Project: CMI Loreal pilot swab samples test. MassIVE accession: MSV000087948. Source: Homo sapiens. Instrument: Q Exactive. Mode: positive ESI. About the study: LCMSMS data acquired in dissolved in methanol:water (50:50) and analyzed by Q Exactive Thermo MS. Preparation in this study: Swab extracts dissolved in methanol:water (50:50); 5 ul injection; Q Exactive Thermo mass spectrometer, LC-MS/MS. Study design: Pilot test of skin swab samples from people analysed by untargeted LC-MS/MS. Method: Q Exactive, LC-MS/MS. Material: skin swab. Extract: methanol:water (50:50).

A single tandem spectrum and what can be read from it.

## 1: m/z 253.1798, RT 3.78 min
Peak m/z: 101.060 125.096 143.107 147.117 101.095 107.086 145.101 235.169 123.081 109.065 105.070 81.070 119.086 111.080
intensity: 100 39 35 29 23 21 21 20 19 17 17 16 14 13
assignment: [C5H9O2+] [C8H13O+] [C8H15O2+] [C11H15+] - [C8H11+] - [C15H23O2+ (loss of H2O)] [C8H11O+] [C7H9O+] [C8H9+] [C6H9+] [C9H11+] [C7H11O+]
Assignment: Composition C15H25O3+; not identified further. Confidence 1.00.
